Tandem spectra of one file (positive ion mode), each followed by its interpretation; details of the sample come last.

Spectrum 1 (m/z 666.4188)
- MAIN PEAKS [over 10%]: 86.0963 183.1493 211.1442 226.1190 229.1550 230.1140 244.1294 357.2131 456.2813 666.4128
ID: Likely formula C32H55N7O8 ([M+H]+, ion C32H56N7O8+). Confidence 0.91. Retention 4.8 min.
Peaks: 86.0963 = C5H12N+; 183.1493 = C10H19N2O+; 211.1442 = C11H19N2O2+; 226.1190 = C10H16N3O3+; 229.1550 = C11H21N2O3+; 244.1294 = C10H18N3O4+; 357.2131 = C16H29N4O5+; 456.2813 = C21H38N5O6+; 666.4128 = C32H56N7O8+ (precursor)

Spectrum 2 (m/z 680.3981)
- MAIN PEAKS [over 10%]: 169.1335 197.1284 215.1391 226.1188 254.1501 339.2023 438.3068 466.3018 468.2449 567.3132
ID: Likely formula C32H53N7O9 ([M+H]+, ion C32H54N7O9+). Confidence 0.99. Retention 4.9 min.
Peaks: 169.1335 = C9H17N2O+; 197.1284 = C10H17N2O2+; 215.1391 = C10H19N2O3+; 226.1188 = C10H16N3O3+; 254.1501 = C12H20N3O3+; 468.2449 = C21H34N5O7+; 567.3132 = C26H43N6O8+ (loss of C6H11NO)

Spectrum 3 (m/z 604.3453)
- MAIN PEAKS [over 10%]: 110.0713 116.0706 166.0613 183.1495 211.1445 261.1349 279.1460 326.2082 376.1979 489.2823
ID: Likely formula C29H45N7O7 ([M+H]+, ion C29H46N7O7+). Confidence 0.95. Retention 4.9 min.
Peaks: 110.0713 = C5H8N3+; 116.0706 = C5H10NO2+; 166.0613 = C7H8N3O2+; 183.1495 = C10H19N2O+; 211.1445 = C11H19N2O2+; 261.1349 = C13H17N4O2+; 279.1460 = C13H19N4O3+; 376.1979 = C18H26N5O4+; 489.2823 = C24H37N6O5+ (loss of C5H9NO2)

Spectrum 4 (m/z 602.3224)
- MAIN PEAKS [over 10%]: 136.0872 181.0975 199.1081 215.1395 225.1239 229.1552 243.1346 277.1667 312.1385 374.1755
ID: Likely formula C27H47N5O8S ([M+H]+, ion C27H48N5O8S+). Confidence 0.99. Retention 4.9 min.
Peaks: 136.0872 = C7H10N3+; 181.0975 = C9H13N2O2+; 199.1081 = C9H15N2O3+; 215.1395 = C10H19N2O3+; 225.1239 = C11H17N2O3+; 229.1552 = C11H21N2O3+; 243.1346 = C11H19N2O4+; 277.1667 = C14H21N4O2+

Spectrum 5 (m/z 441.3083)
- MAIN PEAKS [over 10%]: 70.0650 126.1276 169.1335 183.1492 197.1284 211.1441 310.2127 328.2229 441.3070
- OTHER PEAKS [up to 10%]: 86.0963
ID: Likely formula C22H40N4O5 ([M+H]+, ion C22H41N4O5+). Confidence 0.95. Retention 5.0 min.
Peaks: 70.0650 = C4H8N+; 86.0963 = C5H12N+; 126.1276 = C8H16N+; 169.1335 = C9H17N2O+; 183.1492 = C10H19N2O+; 197.1284 = C10H17N2O2+; 211.1441 = C11H19N2O2+; 310.2127 = C16H28N3O3+ (loss of C6H13NO2); 328.2229 = C16H30N3O4+ (loss of C6H11NO); 441.3070 = C22H41N4O5+ (precursor)

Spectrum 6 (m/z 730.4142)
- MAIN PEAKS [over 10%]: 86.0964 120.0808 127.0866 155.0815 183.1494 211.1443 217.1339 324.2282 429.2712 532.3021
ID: Likely formula C36H55N7O9 ([M+H]+, ion C36H56N7O9+). Class: Polypeptides. Confidence 0.90. Retention 5.1 min.
Peaks: 86.0964 = C5H12N+; 120.0808 = C8H10N+; 127.0866 = C6H11N2O+; 155.0815 = C7H11N2O2+; 183.1494 = C10H19N2O+; 211.1443 = C11H19N2O2+; 217.1339 = C13H17N2O+; 324.2282 = C17H30N3O3+; 429.2712 = C20H37N4O6+; 532.3021 = C28H42N3O7+ (loss of C8H14N4O2)

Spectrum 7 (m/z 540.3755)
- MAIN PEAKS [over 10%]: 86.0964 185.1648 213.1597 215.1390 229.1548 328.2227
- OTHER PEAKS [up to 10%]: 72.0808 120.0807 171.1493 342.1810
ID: Likely formula C27H49N5O6 ([M+H]+, ion C27H50N5O6+). Class: Polypeptides. Confidence 0.94. Retention 5.1 min.
Peaks: 72.0808 = C4H10N+; 86.0964 = C5H12N+; 120.0807 = C8H10N+; 171.1493 = C9H19N2O+; 185.1648 = C10H21N2O+; 213.1597 = C11H21N2O2+; 215.1390 = C10H19N2O3+; 229.1548 = C11H21N2O3+; 328.2227 = C16H30N3O4+

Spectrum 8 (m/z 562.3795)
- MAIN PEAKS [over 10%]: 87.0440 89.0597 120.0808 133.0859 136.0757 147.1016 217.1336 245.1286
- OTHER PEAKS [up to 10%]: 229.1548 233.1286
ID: Likely formula C25H52O12 ([M+NH4]+, ion C25H56NO12+). Class: Organooxygen compounds. Confidence 0.93. Retention 5.1 min.
Peaks: 87.0440 = C4H7O2+; 89.0597 = C4H9O2+; 133.0859 = C6H13O3+; 147.1016 = C7H15O3+
Structure candidates for C25H52O12 [M+NH4]+, most likely first: CC(C)OCCOCCOCCOCCOCCOCCOCCOCCOCCOCCOCCO, p=6%; CCOCCOCCOCCOCCOCCOCCOCCOCCOCCOCCOCCOC, p=5%; CC(COCCOCCOCCOCCOCCO)OCC(C)OCC(C)OCCOCCOCCO (in silico), p=4%; not listed, p=85%

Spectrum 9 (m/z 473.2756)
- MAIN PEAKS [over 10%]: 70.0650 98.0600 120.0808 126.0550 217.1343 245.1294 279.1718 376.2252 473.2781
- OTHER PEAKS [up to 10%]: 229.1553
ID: Likely formula C25H36N4O5 ([M+H]+, ion C25H37N4O5+). Confidence 1.00. Retention 5.2 min.
Peaks: 70.0650 = C4H8N+; 98.0600 = C5H8NO+; 120.0808 = C8H10N+; 126.0550 = C6H8NO2+; 217.1343 = C13H17N2O+; 229.1553 = C11H21N2O3+; 245.1294 = C14H17N2O2+; 279.1718 = C18H21N3+•; 473.2781 = C25H37N4O5+ (precursor)
Structure candidates for C25H36N4O5 [M+H]+, most likely first: CC(C)CC(NC(=O)C(Cc1ccccc1)NC(=O)C1CCCN1C(=O)C1CCCN1)C(=O)O (in silico), p=16%; CCC(C)C(NC(=O)C(Cc1ccccc1)NC(=O)C1CCCN1C(=O)C1CCCN1)C(=O)O (in silico), p=7%; not listed, p=77%

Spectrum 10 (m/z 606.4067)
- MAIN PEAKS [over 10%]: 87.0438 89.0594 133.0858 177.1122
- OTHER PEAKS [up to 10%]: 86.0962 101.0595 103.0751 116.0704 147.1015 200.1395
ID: Likely formula C27H56O13 ([M+NH4]+, ion C27H60NO13+). Confidence 0.98. Retention 5.3 min.
Peaks: 87.0438 = C4H7O2+; 89.0594 = C4H9O2+; 101.0595 = C5H9O2+; 103.0751 = C5H11O2+; 133.0858 = C6H13O3+; 147.1015 = C7H15O3+; 177.1122 = C8H17O4+

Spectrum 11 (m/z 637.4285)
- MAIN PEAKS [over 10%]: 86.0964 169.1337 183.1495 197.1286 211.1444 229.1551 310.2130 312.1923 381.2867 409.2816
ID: Likely formula C32H56N6O7 ([M+H]+, ion C32H57N6O7+). Confidence 0.97. Retention 5.4 min.
Peaks: 86.0964 = C5H12N+; 169.1337 = C9H17N2O+; 183.1495 = C10H19N2O+; 197.1286 = C10H17N2O2+; 211.1444 = C11H19N2O2+; 229.1551 = C11H21N2O3+; 310.2130 = C16H28N3O3+; 312.1923 = C15H26N3O4+; 381.2867 = C20H37N4O3+; 409.2816 = C21H37N4O4+

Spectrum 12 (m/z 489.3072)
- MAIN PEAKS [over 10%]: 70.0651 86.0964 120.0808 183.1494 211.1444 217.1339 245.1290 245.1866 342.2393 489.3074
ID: Likely formula C26H40N4O5 ([M+H]+, ion C26H41N4O5+). Confidence 0.99. Retention 5.4 min.
Peaks: 70.0651 = C4H8N+; 86.0964 = C5H12N+; 120.0808 = C8H10N+; 183.1494 = C10H19N2O+; 211.1444 = C11H19N2O2+; 217.1339 = C13H17N2O+; 245.1290 = C14H17N2O2+; 245.1866 = C12H25N2O3+; 342.2393 = C17H32N3O4+ (loss of C9H9NO); 489.3074 = C26H41N4O5+ (precursor)
Structure candidates for C26H40N4O5 [M+H]+, most likely first: CCC(C)C(NC(=O)C(NC(=O)C1CCCN1C(=O)C(N)Cc1ccccc1)C(C)CC)C(=O)O (in silico), p=8%; CCC(C)C(NC(=O)C1CCCN1C(=O)C(N)Cc1ccccc1)C(=O)NC(CC(C)C)C(=O)O (in silico), p=4%; CCC(C)C(NC(=O)C(CC(C)C)NC(=O)C1CCCN1C(=O)C(N)Cc1ccccc1)C(=O)O (in silico), p=3%; not listed, p=85%

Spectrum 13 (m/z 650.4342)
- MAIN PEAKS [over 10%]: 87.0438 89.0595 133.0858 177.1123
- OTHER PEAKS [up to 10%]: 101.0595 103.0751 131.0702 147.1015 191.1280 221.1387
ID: Likely formula C29H60O14 ([M+NH4]+, ion C29H64NO14+). Class: Organooxygen compounds. Confidence 0.92. Retention 5.4 min.
Peaks: 87.0438 = C4H7O2+; 89.0595 = C4H9O2+; 101.0595 = C5H9O2+; 103.0751 = C5H11O2+; 133.0858 = C6H13O3+; 147.1015 = C7H15O3+; 177.1123 = C8H17O4+

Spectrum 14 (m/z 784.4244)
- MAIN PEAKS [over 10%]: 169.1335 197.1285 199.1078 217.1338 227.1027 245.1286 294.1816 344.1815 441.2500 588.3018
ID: Likely formula C39H57N7O10 ([M+H]+, ion C39H58N7O10+). Confidence 0.95. Retention 5.5 min.
Peaks: 169.1335 = C9H17N2O+; 197.1285 = C10H17N2O2+; 199.1078 = C9H15N2O3+; 217.1338 = C13H17N2O+; 227.1027 = C10H15N2O4+; 245.1286 = C14H17N2O2+; 294.1816 = C15H24N3O3+; 588.3018 = C29H42N5O8+ (loss of C10H16N2O2)
Structure candidates for C39H57N7O10 [M+H]+, most likely first: CC(C)C(NC(=O)C(CCC(=O)O)NC(=O)C1CCCN1C(=O)C(Cc1ccccc1)NC(=O)C1CCCN1C(=O)C(NC(=O)C1CCCN1)C(C)C)C(=O)O (in silico), p=7%; CC(C)C(N)C(=O)N1CCCC1C(=O)N1CCCC1C(=O)NC(Cc1ccccc1)C(=O)N1CCCC1C(=O)NC(CCC(=O)O)C(=O)NC(C(=O)O)C(C)C (in silico), p=4%; not listed, p=89%

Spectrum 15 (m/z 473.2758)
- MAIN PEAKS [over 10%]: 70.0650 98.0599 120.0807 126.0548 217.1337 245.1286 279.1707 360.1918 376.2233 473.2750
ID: Likely formula C25H36N4O5 ([M+H]+, ion C25H37N4O5+). Class: Polypeptides. Confidence 1.00. Retention 5.5 min.
Peaks: 70.0650 = C4H8N+; 98.0599 = C5H8NO+; 120.0807 = C8H10N+; 126.0548 = C6H8NO2+; 217.1337 = C13H17N2O+; 245.1286 = C14H17N2O2+; 279.1707 = C15H23N2O3+ (loss of C10H14N2O2); 360.1918 = C19H26N3O4+ (loss of C6H11NO); 376.2233 = C20H30N3O4+ (loss of C5H7NO); 473.2750 = C25H37N4O5+ (precursor)
Structure candidates for C25H36N4O5 [M+H]+, most likely first: CC(C)CC(NC(=O)C(Cc1ccccc1)NC(=O)C1CCCN1C(=O)C1CCCN1)C(=O)O (in silico), p=16%; CCC(C)C(NC(=O)C(Cc1ccccc1)NC(=O)C1CCCN1C(=O)C1CCCN1)C(=O)O (in silico), p=7%; not listed, p=77%

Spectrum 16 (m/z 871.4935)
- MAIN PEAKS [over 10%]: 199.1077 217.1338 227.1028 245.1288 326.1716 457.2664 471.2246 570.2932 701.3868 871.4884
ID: Likely formula C43H66N8O11 ([M+H]+, ion C43H67N8O11+). Confidence 0.97. Retention 5.5 min.
Peaks: 199.1077 = C9H15N2O3+; 217.1338 = C13H17N2O+; 227.1028 = C10H15N2O4+; 245.1288 = C14H17N2O2+; 871.4884 = C43H67N8O11+ (precursor)

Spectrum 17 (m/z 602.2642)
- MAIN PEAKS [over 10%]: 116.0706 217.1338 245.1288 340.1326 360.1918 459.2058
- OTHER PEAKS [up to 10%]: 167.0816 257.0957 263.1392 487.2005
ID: Likely formula C29H39N5O7S ([M+H]+, ion C29H40N5O7S+). Confidence 1.00. Retention 5.5 min.
Peaks: 116.0706 = C5H10NO2+; 167.0816 = C8H11N2O2+; 217.1338 = C13H17N2O+; 245.1288 = C14H17N2O2+; 263.1392 = C14H19N2O3+; 340.1326 = C15H22N3O4S+; 459.2058 = C23H31N4O4S+ (loss of C6H9NO3); 487.2005 = C24H31N4O5S+ (loss of C5H9NO2)
Structure candidates for C29H39N5O7S [M+H]+, most likely first: CSCCC(NC(=O)C1CCC(=O)N1)C(=O)N1CCCC1C(=O)NC(Cc1ccccc1)C(=O)N1CCCC1C(=O)O (in silico), p=22%; not listed, p=78%

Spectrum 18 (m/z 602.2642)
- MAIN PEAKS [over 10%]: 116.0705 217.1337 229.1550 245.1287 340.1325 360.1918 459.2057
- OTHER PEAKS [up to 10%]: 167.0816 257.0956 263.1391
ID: Likely formula C29H39N5O7S ([M+H]+, ion C29H40N5O7S+). Confidence 1.00. Retention 5.6 min.
Peaks: 116.0705 = C5H10NO2+; 167.0816 = C8H11N2O2+; 217.1337 = C13H17N2O+; 229.1550 = C11H21N2O3+; 245.1287 = C14H17N2O2+; 263.1391 = C14H19N2O3+; 340.1325 = C15H22N3O4S+; 459.2057 = C23H31N4O4S+ (loss of C6H9NO3)
Structure candidates for C29H39N5O7S [M+H]+, most likely first: CSCCC(NC(=O)C1CCC(=O)N1)C(=O)N1CCCC1C(=O)NC(Cc1ccccc1)C(=O)N1CCCC1C(=O)O (in silico), p=22%; not listed, p=78%

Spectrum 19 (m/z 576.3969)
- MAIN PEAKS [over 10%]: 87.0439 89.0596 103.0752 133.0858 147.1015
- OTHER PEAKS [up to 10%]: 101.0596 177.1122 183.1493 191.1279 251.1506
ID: Likely formula C26H54O12 ([M+NH4]+, ion C26H58NO12+). Class: Organooxygen compounds. Confidence 0.95. Retention 5.6 min.
Peaks: 87.0439 = C4H7O2+; 89.0596 = C4H9O2+; 101.0596 = C5H9O2+; 103.0752 = C5H11O2+; 133.0858 = C6H13O3+; 147.1015 = C7H15O3+; 177.1122 = C8H17O4+; 191.1279 = C9H19O4+
Structure candidates for C26H54O12 [M+NH4]+, most likely first: COCCOCCOCCOCCOCCOCCOCCOCCOCCOCCOCCOC(C)C, p=21%; CCCOCCOCCOCCOCCOCCOCCOCCOCCOCCOCCOCCOC, p=9%; CCCOCCOCCOCCOCC(COCCOCCOCCOC)OCCOCCOCCOC, p=4%; not listed, p=66%

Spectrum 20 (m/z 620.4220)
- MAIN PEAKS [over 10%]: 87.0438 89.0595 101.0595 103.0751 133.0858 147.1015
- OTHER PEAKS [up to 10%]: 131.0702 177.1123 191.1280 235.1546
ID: Likely formula C28H58O13 ([M+NH4]+, ion C28H62NO13+). Confidence 0.97. Retention 5.7 min.
Peaks: 87.0438 = C4H7O2+; 89.0595 = C4H9O2+; 101.0595 = C5H9O2+; 103.0751 = C5H11O2+; 133.0858 = C6H13O3+; 147.1015 = C7H15O3+; 177.1123 = C8H17O4+; 191.1280 = C9H19O4+

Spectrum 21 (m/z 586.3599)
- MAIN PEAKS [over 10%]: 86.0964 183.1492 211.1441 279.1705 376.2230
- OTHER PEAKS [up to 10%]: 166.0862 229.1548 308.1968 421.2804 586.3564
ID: Likely formula C31H47N5O6 ([M+H]+, ion C31H48N5O6+). Confidence 0.94. Retention 5.8 min.
Peaks: 86.0964 = C5H12N+; 183.1492 = C10H19N2O+; 211.1441 = C11H19N2O2+; 229.1548 = C11H21N2O3+; 279.1705 = C15H23N2O3+; 308.1968 = C16H26N3O3+; 376.2230 = C20H30N3O4+; 586.3564 = C31H48N5O6+ (precursor)
Structure candidates for C31H47N5O6 [M+H]+, most likely first: CCC(C)C(N)C(=O)N1CCCC1C(=O)N1CCCC1C(=O)NC(CC(C)C)C(=O)NC(Cc1ccccc1)C(=O)O (in silico), p=8%; CC(C)CC(N)C(=O)N1CCCC1C(=O)N1CCCC1C(=O)NC(CC(C)C)C(=O)NC(Cc1ccccc1)C(=O)O (in silico), p=5%; not listed, p=87%

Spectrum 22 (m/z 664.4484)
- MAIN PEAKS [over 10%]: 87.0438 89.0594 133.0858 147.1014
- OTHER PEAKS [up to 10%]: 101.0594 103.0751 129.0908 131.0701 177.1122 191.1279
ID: Likely formula C30H62O14 ([M+NH4]+, ion C30H66NO14+). Confidence 0.97. Retention 5.8 min.
Peaks: 87.0438 = C4H7O2+; 89.0594 = C4H9O2+; 101.0594 = C5H9O2+; 103.0751 = C5H11O2+; 133.0858 = C6H13O3+; 147.1014 = C7H15O3+; 177.1122 = C8H17O4+; 191.1279 = C9H19O4+

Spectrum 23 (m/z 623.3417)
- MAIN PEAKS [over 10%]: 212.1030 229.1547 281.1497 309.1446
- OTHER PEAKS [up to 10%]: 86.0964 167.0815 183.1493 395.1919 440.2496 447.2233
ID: Likely formula C29H46N6O9 ([M+H]+, ion C29H47N6O9+). Confidence 0.98. Retention 5.9 min.
Peaks: 167.0815 = C8H11N2O2+; 183.1493 = C10H19N2O+; 212.1030 = C9H14N3O3+; 229.1547 = C11H21N2O3+; 395.1919 = C18H27N4O6+; 440.2496 = C20H34N5O6+ (loss of C9H13NO3)

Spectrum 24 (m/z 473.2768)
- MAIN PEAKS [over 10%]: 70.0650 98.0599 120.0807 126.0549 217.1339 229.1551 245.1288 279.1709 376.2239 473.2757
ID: Likely formula C25H36N4O5 ([M+H]+, ion C25H37N4O5+). Class: Polypeptides. Confidence 0.99. Retention 6.0 min.
Peaks: 70.0650 = C4H8N+; 98.0599 = C5H8NO+; 120.0807 = C8H10N+; 126.0549 = C6H8NO2+; 217.1339 = C13H17N2O+; 229.1551 = C11H21N2O3+; 245.1288 = C14H17N2O2+; 279.1709 = C15H23N2O3+ (loss of C10H14N2O2); 376.2239 = C20H30N3O4+ (loss of C5H7NO); 473.2757 = C25H37N4O5+ (precursor)
Structure candidates for C25H36N4O5 [M+H]+, most likely first: CC(C)CC(NC(=O)C(Cc1ccccc1)NC(=O)C1CCCN1C(=O)C1CCCN1)C(=O)O (in silico), p=16%; CCC(C)C(NC(=O)C(Cc1ccccc1)NC(=O)C1CCCN1C(=O)C1CCCN1)C(=O)O (in silico), p=7%; not listed, p=77%

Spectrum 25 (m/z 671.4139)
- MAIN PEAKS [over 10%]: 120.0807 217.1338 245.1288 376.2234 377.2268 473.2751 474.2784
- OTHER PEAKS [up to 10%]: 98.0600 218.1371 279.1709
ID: Likely formula C35H54N6O7 ([M+H]+, ion C35H55N6O7+). Confidence 0.97. Retention 6.0 min.
Peaks: 98.0600 = C5H8NO+; 120.0807 = C8H10N+; 217.1338 = C13H17N2O+; 245.1288 = C14H17N2O2+; 279.1709 = C15H23N2O3+; 376.2234 = C20H30N3O4+; 473.2751 = C25H37N4O5+ (loss of C10H18N2O2)
Structure candidates for C35H54N6O7 [M+H]+, most likely first: CC(C)CC(NC(=O)C(Cc1ccccc1)NC(=O)C1CCCN1C(=O)C1CCCN1C(=O)C(NC(=O)C(N)C(C)C)C(C)C)C(=O)O, p=57%; CCC(C)C(NC(=O)C(Cc1ccccc1)NC(=O)C1CCCN1C(=O)C1CCCN1C(=O)C(NC(=O)C(N)C(C)C)C(C)C)C(=O)O (in silico), p=5%; not listed, p=38%

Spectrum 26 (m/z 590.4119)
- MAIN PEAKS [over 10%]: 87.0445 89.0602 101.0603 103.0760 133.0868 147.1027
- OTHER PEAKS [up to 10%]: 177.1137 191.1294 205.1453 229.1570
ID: Likely formula C27H56O12 ([M+NH4]+, ion C27H60NO12+). Confidence 0.96. Retention 6.0 min.
Peaks: 87.0445 = C4H7O2+; 89.0602 = C4H9O2+; 101.0603 = C5H9O2+; 103.0760 = C5H11O2+; 133.0868 = C6H13O3+

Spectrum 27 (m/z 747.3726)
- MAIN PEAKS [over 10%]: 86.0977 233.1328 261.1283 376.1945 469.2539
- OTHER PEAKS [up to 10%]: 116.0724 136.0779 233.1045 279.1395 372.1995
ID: Likely formula C39H50N6O9 ([M+H]+, ion C39H51N6O9+). Confidence 0.98. Retention 6.1 min.
Peaks: 233.1328 = C18H17+; 261.1283 = C19H17O+
Structure candidates for C39H50N6O9 [M+H]+, most likely first: CC(C)CC(NC(=O)C(Cc1ccccc1)NC(=O)C1CCC(=O)N1)C(=O)N1CCCC1C(=O)NC(Cc1ccc(O)cc1)C(=O)N1CCCC1C(=O)O (in silico), p=18%; not listed, p=82%

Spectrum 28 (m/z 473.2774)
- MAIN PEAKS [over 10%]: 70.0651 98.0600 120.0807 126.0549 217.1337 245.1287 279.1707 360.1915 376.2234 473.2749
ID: Likely formula C25H36N4O5 ([M+H]+, ion C25H37N4O5+). Confidence 1.00. Retention 6.1 min.
Peaks: 70.0651 = C4H8N+; 98.0600 = C5H8NO+; 120.0807 = C8H10N+; 126.0549 = C6H8NO2+; 217.1337 = C13H17N2O+; 245.1287 = C14H17N2O2+; 279.1707 = C15H23N2O3+ (loss of C10H14N2O2); 360.1915 = C19H26N3O4+ (loss of C6H11NO); 376.2234 = C20H30N3O4+ (loss of C5H7NO); 473.2749 = C25H37N4O5+ (precursor)
Structure candidates for C25H36N4O5 [M+H]+, most likely first: CC(C)CC(NC(=O)C(Cc1ccccc1)NC(=O)C1CCCN1C(=O)C1CCCN1)C(=O)O (in silico), p=16%; CCC(C)C(NC(=O)C(Cc1ccccc1)NC(=O)C1CCCN1C(=O)C1CCCN1)C(=O)O (in silico), p=7%; not listed, p=77%

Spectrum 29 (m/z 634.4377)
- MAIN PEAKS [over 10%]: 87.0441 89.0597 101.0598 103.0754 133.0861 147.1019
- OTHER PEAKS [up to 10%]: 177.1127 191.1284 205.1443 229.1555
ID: Likely formula C29H60O13 ([M+NH4]+, ion C29H64NO13+). Confidence 0.95. Retention 6.1 min.
Peaks: 87.0441 = C4H7O2+; 89.0597 = C4H9O2+; 101.0598 = C5H9O2+; 103.0754 = C5H11O2+; 133.0861 = C6H13O3+; 147.1019 = C7H15O3+; 177.1127 = C8H17O4+; 191.1284 = C9H19O4+

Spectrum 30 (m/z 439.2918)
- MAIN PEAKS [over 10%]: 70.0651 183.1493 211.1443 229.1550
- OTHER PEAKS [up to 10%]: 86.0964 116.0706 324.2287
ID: Likely formula C22H38N4O5 ([M+H]+, ion C22H39N4O5+). Class: Polypeptides. Confidence 0.98. Retention 6.2 min.
Peaks: 70.0651 = C4H8N+; 86.0964 = C5H12N+; 116.0706 = C5H10NO2+; 183.1493 = C10H19N2O+; 211.1443 = C11H19N2O2+; 229.1550 = C11H21N2O3+
Structure candidates for C22H38N4O5 [M+H]+, most likely first: CC(C)CC(N)C(=O)N1CCCC1C(=O)N1CCCC1C(=O)NC(CC(C)C)C(=O)O, p=4%; CCC(C)C(NC(=O)C1CCCN1C(=O)C1CCCN1C(=O)C(N)CC(C)C)C(=O)O (in silico), p=4%; CCC(C)C(N)C(=O)N1CCCC1C(=O)N1CCCC1C(=O)NC(C(=O)O)C(C)CC (in silico), p=3%; CCC(C)C(N)C(=O)N1CCCC1C(=O)N1CCCC1C(=O)NC(CC(C)C)C(=O)O (in silico), p=3%; not listed, p=86%

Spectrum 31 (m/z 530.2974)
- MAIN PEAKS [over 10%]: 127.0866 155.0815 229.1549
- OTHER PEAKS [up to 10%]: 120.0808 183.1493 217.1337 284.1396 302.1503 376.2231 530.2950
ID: Likely formula C27H39N5O6 ([M+H]+, ion C27H40N5O6+). Confidence 0.98. Retention 6.2 min.
Peaks: 120.0808 = C8H10N+; 127.0866 = C6H11N2O+; 155.0815 = C7H11N2O2+; 229.1549 = C11H21N2O3+; 302.1503 = C16H20N3O3+; 376.2231 = C20H30N3O4+ (loss of C7H10N2O2); 530.2950 = C27H40N5O6+ (precursor)
Structure candidates for C27H39N5O6 [M+H]+, most likely first: CCC(C)C(NC(=O)C1CCCN1C(=O)C(Cc1ccccc1)NC(=O)C1CCCN1C(=O)CN)C(=O)O, p=49%; CC(C)CC(NC(=O)C1CCCN1C(=O)C(Cc1ccccc1)NC(=O)C1CCCN1C(=O)CN)C(=O)O, p=21%; not listed, p=30%

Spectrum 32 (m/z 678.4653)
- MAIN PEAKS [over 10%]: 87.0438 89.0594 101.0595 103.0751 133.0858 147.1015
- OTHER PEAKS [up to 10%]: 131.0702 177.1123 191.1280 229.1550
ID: Likely formula C31H64O14 ([M+NH4]+, ion C31H68NO14+). Confidence 0.93. Retention 6.2 min.
Peaks: 87.0438 = C4H7O2+; 89.0594 = C4H9O2+; 101.0595 = C5H9O2+; 103.0751 = C5H11O2+; 133.0858 = C6H13O3+; 147.1015 = C7H15O3+; 177.1123 = C8H17O4+; 191.1280 = C9H19O4+

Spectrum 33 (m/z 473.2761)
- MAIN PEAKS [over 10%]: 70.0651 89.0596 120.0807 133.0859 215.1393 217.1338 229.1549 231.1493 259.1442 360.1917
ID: Likely formula C25H36N4O5 ([M+H]+, ion C25H37N4O5+). Confidence 0.98. Retention 6.3 min.
Peaks: 70.0651 = C4H8N+; 120.0807 = C8H10N+; 215.1393 = C10H19N2O3+; 217.1338 = C13H17N2O+; 229.1549 = C11H21N2O3+; 231.1493 = C14H19N2O+; 259.1442 = C15H19N2O2+; 360.1917 = C19H26N3O4+ (loss of C6H11NO)

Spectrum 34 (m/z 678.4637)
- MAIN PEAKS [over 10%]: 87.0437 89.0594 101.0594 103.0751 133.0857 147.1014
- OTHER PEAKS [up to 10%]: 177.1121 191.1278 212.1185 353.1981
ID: Likely formula C31H64O14 ([M+NH4]+, ion C31H68NO14+). Confidence 0.92. Retention 6.3 min.
Peaks: 87.0437 = C4H7O2+; 89.0594 = C4H9O2+; 101.0594 = C5H9O2+; 103.0751 = C5H11O2+; 133.0857 = C6H13O3+; 147.1014 = C7H15O3+; 177.1121 = C8H17O4+; 191.1278 = C9H19O4+

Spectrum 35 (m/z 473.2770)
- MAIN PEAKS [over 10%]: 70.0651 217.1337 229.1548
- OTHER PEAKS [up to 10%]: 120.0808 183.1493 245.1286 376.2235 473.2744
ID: Likely formula C25H36N4O5 ([M+H]+, ion C25H37N4O5+). Class: Polypeptides. Confidence 0.94. Retention 6.4 min.
Peaks: 70.0651 = C4H8N+; 120.0808 = C8H10N+; 217.1337 = C13H17N2O+; 229.1548 = C11H21N2O3+; 245.1286 = C14H17N2O2+; 473.2744 = C25H37N4O5+ (precursor)
Structure candidates for C25H36N4O5 [M+H]+, most likely first: CCC(C)C(NC(=O)C1CCCN1C(=O)C(Cc1ccccc1)NC(=O)C1CCCN1)C(=O)O (in silico), p=16%; CC(C)CC(NC(=O)C1CCCN1C(=O)C(Cc1ccccc1)NC(=O)C1CCCN1)C(=O)O (in silico), p=5%; not listed, p=79%

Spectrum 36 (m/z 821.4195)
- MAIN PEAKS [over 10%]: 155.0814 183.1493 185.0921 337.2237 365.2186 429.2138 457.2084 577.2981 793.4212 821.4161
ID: Likely formula C41H56N8O10 ([M+H]+, ion C41H57N8O10+). Confidence 0.97. Retention 6.5 min.
Peaks: 155.0814 = C7H11N2O2+; 183.1493 = C10H19N2O+; 185.0921 = C8H13N2O3+; 337.2237 = C17H29N4O3+; 577.2981 = C27H41N6O8+; 793.4212 = C40H57N8O9+ (loss of CO); 821.4161 = C41H57N8O10+ (precursor)

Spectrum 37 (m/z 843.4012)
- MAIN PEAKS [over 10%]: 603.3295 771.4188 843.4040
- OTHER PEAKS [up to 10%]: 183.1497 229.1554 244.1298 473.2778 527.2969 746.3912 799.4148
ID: Likely formula C41H56N8O10 ([M+Na]+, ion C41H56N8NaO10+). Another ion of the same compound would help confirm this. Confidence 0.91. Retention 6.5 min.
Peaks: 183.1497 = C10H19N2O+; 843.4040 = C41H56N8NaO10+ (precursor)

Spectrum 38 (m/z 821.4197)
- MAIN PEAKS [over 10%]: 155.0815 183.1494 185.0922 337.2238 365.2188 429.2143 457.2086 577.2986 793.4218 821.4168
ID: Likely formula C41H56N8O10 ([M+H]+, ion C41H57N8O10+). Confidence 0.97. Retention 6.6 min.
Peaks: 155.0815 = C7H11N2O2+; 183.1494 = C10H19N2O+; 185.0922 = C8H13N2O3+; 337.2238 = C17H29N4O3+; 793.4218 = C40H57N8O9+ (loss of CO); 821.4168 = C41H57N8O10+ (precursor)

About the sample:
Sample origin: Escherichia coli
Mass spectrometer: Orbitrap ID-X
This injection: medium: LB; method: Orbitrap ID-X LC-MS/MS; extract: XAD resin
Dataset: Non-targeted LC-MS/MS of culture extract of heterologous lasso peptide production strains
